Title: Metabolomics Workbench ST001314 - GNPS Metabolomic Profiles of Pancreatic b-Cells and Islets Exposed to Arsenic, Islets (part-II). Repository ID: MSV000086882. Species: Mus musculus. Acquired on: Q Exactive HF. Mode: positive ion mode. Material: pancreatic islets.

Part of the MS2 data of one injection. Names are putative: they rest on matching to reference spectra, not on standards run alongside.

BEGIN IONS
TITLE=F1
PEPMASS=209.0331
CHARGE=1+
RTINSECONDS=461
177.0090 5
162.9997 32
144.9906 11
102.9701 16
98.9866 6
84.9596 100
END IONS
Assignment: Not annotated.

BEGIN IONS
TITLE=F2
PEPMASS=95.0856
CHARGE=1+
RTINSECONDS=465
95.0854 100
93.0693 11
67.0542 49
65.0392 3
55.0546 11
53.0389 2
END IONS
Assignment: Composition C7H11+; not identified further. May be an in-source fragment.
Peaks:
- 95.0854 C7H11+ (precursor)
- 67.0542 C5H7+ (loss of C2H4)
- 65.0392 C5H5+ (loss of C2H6)
- 55.0546 C4H7+ (loss of C3H4)
- 53.0389 C4H5+ (loss of C3H6)

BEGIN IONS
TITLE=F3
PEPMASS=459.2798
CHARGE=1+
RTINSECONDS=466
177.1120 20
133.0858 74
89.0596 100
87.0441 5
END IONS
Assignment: Level 3: C20H42O11 | [M+H]+ | decaethylene glycol or isomer | OCCOCCOCCOCCOCCOCCOCCOCCOCCOCCO. Belongs to Organic oxygen compounds > Organooxygen compounds.
Peaks:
- 177.1120 C8H17O4+
- 133.0858 C6H13O3+
- 89.0596 C4H9O2+
- 87.0441 C4H7O2+

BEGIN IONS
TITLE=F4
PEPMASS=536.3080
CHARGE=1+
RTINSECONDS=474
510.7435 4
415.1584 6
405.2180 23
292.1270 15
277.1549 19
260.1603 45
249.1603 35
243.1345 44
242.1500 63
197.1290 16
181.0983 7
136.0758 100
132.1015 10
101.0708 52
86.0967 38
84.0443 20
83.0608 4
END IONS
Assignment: Ion C26H42N5O7+, likely [M+H]+ of C26H41N5O7; structure open. Class: Polypeptides.
Structure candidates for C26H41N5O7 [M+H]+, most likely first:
- 6% CCC(C)C(N)C(=O)NC(Cc1ccc(O)cc1)C(=O)NC(CCC(N)=O)C(=O)NC(CC(C)C)C(=O)O (in silico)
- 4% CC(C)CC(N)C(=O)NC(Cc1ccc(O)cc1)C(=O)NC(CCC(N)=O)C(=O)NC(CC(C)C)C(=O)O (in silico)
- 90% none of these
Peaks:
- 405.2180 C25H29N2O3+
- 277.1549 C15H21N2O3+
- 260.1603 C11H22N3O4+
- 249.1603 C14H21N2O2+
- 243.1345 C11H19N2O4+
- 242.1500 C11H20N3O3+
- 197.1290 C10H17N2O2+
- 136.0758 C8H10NO+
- 132.1015 C6H14NO2+
- 101.0708 C4H9N2O+
- 86.0967 C5H12N+
- 84.0443 C4H6NO+
- 83.0608 C4H7N2+

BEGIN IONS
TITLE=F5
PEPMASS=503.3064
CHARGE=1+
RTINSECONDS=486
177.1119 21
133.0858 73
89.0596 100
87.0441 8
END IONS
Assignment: C22H46O12, seen as [M+H]+. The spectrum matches undecaethylene glycol, OCCOCCOCCOCCOCCOCCOCCOCCOCCOCCOCCO (MSI level 2).
Peaks:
- 177.1119 C8H17O4+ (piece *CCOCCOCCOCCO)
- 133.0858 C6H13O3+ (piece *CCOCCOCCO)
- 89.0596 C4H9O2+ (piece *CCOCCO)
- 87.0441 C4H7O2+

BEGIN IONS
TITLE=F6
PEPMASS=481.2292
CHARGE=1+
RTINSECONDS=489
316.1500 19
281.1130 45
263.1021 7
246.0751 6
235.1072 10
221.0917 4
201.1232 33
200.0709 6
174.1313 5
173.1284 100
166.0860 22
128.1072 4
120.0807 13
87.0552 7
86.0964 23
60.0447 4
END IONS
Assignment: Ion C22H33N4O8+, likely [M+H]+ of C22H32N4O8; structure open. Class: Polypeptides.
Structure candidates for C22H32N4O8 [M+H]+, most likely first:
- 15% CC(C)CC(NC(=O)C(N)CO)C(=O)NC(CC(=O)O)C(=O)NC(Cc1ccccc1)C(=O)O (in silico)
- 5% CCC(C)C(NC(=O)C(N)CO)C(=O)NC(CC(=O)O)C(=O)NC(Cc1ccccc1)C(=O)O (in silico)
- 80% none of these
Peaks:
- 316.1500 C13H22N3O6+
- 281.1130 C13H17N2O5+
- 263.1021 C13H15N2O4+
- 246.0751 C13H12NO4+
- 235.1072 C12H15N2O3+
- 221.0917 C11H13N2O3+
- 201.1232 C9H17N2O3+
- 200.0709 C12H10NO2+
- 173.1284 C8H17N2O2+
- 166.0860 C9H12NO2+
- 128.1072 C7H14NO+
- 120.0807 C8H10N+
- 87.0552 C3H7N2O+
- 86.0964 C5H12N+
- 60.0447 C2H6NO+

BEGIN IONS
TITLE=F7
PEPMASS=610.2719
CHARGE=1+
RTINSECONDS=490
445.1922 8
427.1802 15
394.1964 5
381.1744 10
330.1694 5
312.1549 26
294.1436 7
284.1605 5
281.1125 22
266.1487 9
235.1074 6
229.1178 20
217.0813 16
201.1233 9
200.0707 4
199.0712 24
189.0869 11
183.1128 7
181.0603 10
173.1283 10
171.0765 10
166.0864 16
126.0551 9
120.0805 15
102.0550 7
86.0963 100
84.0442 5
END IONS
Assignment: Ion C27H40N5O11+, likely [M+H]+ of C27H39N5O11; structure open. Class: Polypeptides.
Structure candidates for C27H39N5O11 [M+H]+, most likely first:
- 21% CC(C)CC(NC(=O)C(CO)NC(=O)C(N)CCC(=O)O)C(=O)NC(CC(=O)O)C(=O)NC(Cc1ccccc1)C(=O)O (in silico)
- 79% none of these
Peaks:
- 445.1922 C18H29N4O9+
- 394.1964 C19H28N3O6+
- 381.1744 C16H29O10+
- 330.1694 C19H24NO4+
- 312.1549 C14H22N3O5+
- 294.1436 C14H20N3O4+
- 284.1605 C13H22N3O4+
- 281.1125 C13H17N2O5+
- 266.1487 C13H20N3O3+
- 235.1074 C12H15N2O3+
- 229.1178 C10H17N2O4+
- 217.0813 C8H13N2O5+
- 201.1233 C9H17N2O3+
- 200.0707 C12H10NO2+
- 199.0712 C8H11N2O4+
- 189.0869 C7H13N2O4+
- 183.1128 C9H15N2O2+
- 181.0603 C8H9N2O3+
- 173.1283 C8H17N2O2+
- 171.0765 C7H11N2O3+
- 166.0864 C9H12NO2+
- 126.0551 C6H8NO2+
- 120.0805 C8H10N+
- 102.0550 C4H8NO2+
- 86.0963 C5H12N+
- 84.0442 C4H6NO+

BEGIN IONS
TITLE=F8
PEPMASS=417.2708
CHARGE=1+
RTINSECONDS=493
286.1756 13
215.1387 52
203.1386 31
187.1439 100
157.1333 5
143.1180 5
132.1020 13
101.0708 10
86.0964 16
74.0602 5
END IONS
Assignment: Ion C19H37N4O6+, likely [M+H]+ of C19H36N4O6; structure open.
Peaks:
- 286.1756 C13H24N3O4+
- 215.1387 C10H19N2O3+
- 203.1386 C9H19N2O3+
- 187.1439 C9H19N2O2+
- 157.1333 C8H17N2O+
- 143.1180 C7H15N2O+
- 132.1020 C6H14NO2+
- 101.0708 C4H9N2O+
- 86.0964 C5H12N+
- 74.0602 C3H8NO+

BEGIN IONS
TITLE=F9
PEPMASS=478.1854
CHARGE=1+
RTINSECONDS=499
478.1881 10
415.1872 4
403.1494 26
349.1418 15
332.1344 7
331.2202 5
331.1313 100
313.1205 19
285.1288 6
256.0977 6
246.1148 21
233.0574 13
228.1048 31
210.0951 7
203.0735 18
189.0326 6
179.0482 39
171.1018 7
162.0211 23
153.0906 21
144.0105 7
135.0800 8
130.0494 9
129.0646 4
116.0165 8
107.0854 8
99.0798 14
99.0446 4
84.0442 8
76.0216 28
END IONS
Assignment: Ion C19H32N3O9S+, likely [M+H]+ of C19H31N3O9S; structure open.
Structure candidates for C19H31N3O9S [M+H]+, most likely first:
- 5% CCCCCC(=O)C(CC(=O)O)SCC(NC(=O)CCC(N)C(=O)O)C(=O)NCC(=O)O (in silico)
- 4% NC(CCC(=O)NC(CSC1CC(=O)OC1CCCCCO)C(=O)NCC(=O)O)C(=O)O (in silico)
- 3% CCCCCC(=O)CC(SCC(NC(=O)CCC(N)C(=O)O)C(=O)NCC(=O)O)C(=O)O (in silico)
- 88% none of these
Peaks:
- 478.1881 C19H32N3O9S+ (precursor)
- 349.1418 C14H25N2O6S+
- 331.1313 C14H23N2O5S+
- 313.1205 C14H21N2O4S+
- 285.1288 C9H21N2O8+
- 228.1048 C11H18NO2S+
- 210.0951 C11H16NOS+
- 203.0735 C9H15O3S+
- 171.1018 C9H15O3+
- 153.0906 C9H13O2+
- 144.0105 C5H6NO2S+
- 135.0800 C9H11O+
- 130.0494 C5H8NO3+
- 116.0165 C4H6NOS+
- 107.0854 C8H11+
- 99.0798 C6H11O+
- 99.0446 C5H7O2+
- 84.0442 C4H6NO+
- 76.0216 C2H6NS+

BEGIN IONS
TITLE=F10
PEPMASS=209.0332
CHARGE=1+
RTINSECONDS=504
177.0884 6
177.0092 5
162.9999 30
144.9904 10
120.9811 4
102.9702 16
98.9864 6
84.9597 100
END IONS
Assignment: No confident match or formula.

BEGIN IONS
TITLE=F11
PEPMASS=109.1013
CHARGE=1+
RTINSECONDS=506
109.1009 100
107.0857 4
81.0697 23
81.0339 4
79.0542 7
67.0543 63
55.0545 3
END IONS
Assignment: Composition C8H13+; not identified further.
Peaks:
- 109.1009 C8H13+ (precursor)
- 81.0697 C6H9+ (loss of C2H4)
- 79.0542 C6H7+ (loss of C2H6)
- 67.0543 C5H7+ (loss of C3H6)
- 55.0545 C4H7+ (loss of C4H6)

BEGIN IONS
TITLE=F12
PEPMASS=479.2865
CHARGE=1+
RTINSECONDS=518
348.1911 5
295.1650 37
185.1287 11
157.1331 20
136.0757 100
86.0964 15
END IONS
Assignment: Ion C24H39N4O6+, likely [M+H]+ of C24H38N4O6; structure open. Class: Polypeptides.
Peaks:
- 348.1911 C18H26N3O4+
- 295.1650 C15H23N2O4+
- 185.1287 C9H17N2O2+
- 157.1331 C8H17N2O+
- 136.0757 C8H10NO+
- 86.0964 C5H12N+

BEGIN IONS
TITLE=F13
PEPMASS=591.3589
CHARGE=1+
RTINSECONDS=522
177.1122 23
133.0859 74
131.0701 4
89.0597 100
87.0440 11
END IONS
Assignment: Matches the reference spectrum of HO-PEG13-OH. Formula C26H54O14, ion [M+H]+, structure OCCOCCOCCOCCOCCOCCOCCOCCOCCOCCOCCOCCOCCO.
Peaks:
- 177.1122 C8H17O4+ (piece *CCOCCOCCOCCO)
- 133.0859 C6H13O3+ (piece *CCOCCOCCO)
- 131.0701 C6H11O3+
- 89.0597 C4H9O2+ (piece *CCOCCO)
- 87.0440 C4H7O2+

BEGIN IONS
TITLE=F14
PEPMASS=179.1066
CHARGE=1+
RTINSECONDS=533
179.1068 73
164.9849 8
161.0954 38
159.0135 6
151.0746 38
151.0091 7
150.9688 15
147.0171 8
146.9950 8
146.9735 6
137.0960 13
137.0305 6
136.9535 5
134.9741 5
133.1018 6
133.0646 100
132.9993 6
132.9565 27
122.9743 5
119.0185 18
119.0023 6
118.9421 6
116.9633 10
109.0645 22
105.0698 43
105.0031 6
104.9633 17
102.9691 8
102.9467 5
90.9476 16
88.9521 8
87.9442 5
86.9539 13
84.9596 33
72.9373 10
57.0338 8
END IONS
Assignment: Ion C11H15O2+, likely [M+H]+ of C11H14O2; structure open.
Peaks:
- 179.1068 C11H15O2+ (precursor)
- 161.0954 C11H13O+ (loss of H2O)
- 151.0746 C9H11O2+ (loss of C2H4)
- 137.0960 C9H13O+ (loss of C2H2O)
- 133.1018 C10H13+ (loss of CH2O2)
- 133.0646 C9H9O+ (loss of C2H6O)
- 109.0645 C7H9O+ (loss of C4H6O)
- 105.0698 C8H9+ (loss of C3H6O2)
- 57.0338 C3H5O+

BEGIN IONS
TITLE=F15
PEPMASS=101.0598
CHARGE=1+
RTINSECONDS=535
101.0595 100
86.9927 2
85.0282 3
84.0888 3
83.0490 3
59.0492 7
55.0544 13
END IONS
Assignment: Composition C5H9O2+; not identified further.
Peaks:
- 101.0595 C5H9O2+ (precursor)
- 85.0282 C4H5O2+ (loss of CH4)
- 83.0490 C5H7O+ (loss of H2O)
- 59.0492 C3H7O+ (loss of C2H2O)
- 55.0544 C4H7+ (loss of CH2O2)

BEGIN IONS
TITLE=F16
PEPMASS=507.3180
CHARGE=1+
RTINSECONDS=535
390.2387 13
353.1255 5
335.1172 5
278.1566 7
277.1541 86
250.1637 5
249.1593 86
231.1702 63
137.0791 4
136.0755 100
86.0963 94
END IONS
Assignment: Ion C26H43N4O6+, likely [M+H]+ of C26H42N4O6; structure open.
Peaks:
- 390.2387 C21H32N3O4+
- 277.1541 C15H21N2O3+
- 249.1593 C14H21N2O2+
- 231.1702 C11H23N2O3+
- 136.0755 C8H10NO+
- 86.0963 C5H12N+

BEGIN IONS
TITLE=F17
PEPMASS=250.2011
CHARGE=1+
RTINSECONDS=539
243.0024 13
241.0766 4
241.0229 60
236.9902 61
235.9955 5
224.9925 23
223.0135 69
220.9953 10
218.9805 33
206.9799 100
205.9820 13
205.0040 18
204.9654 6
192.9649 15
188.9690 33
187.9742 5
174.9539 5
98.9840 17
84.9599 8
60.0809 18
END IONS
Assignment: Not annotated.

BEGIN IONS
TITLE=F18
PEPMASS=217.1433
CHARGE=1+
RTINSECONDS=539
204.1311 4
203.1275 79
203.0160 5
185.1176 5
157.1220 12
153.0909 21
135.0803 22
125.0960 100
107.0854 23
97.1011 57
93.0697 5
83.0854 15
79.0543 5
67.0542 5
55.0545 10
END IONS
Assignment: Ion C11H21O4+, likely [M+H]+ of C11H20O4; structure open. Class: Fatty Acyls.
Structure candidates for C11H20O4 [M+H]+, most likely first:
- 52% Dimethyl azelate, COC(=O)CCCCCCCC(=O)OC
- 4% 10-Methoxy-10-oxodecanoic acid, COC(=O)CCCCCCCCC(=O)O
- 44% none of these
Peaks:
- 203.1275 C10H19O4+ (loss of CH2)
- 185.1176 C10H17O3+ (loss of CH4O)
- 157.1220 C9H17O2+ (loss of C2H4O2)
- 153.0909 C9H13O2+ (loss of C2H8O2)
- 135.0803 C9H11O+ (loss of C2H10O3)
- 125.0960 C8H13O+ (loss of C3H8O3)
- 107.0854 C8H11+
- 97.1011 C7H13+
- 93.0697 C7H9+
- 83.0854 C6H11+
- 79.0543 C6H7+
- 67.0542 C5H7+
- 55.0545 C4H7+
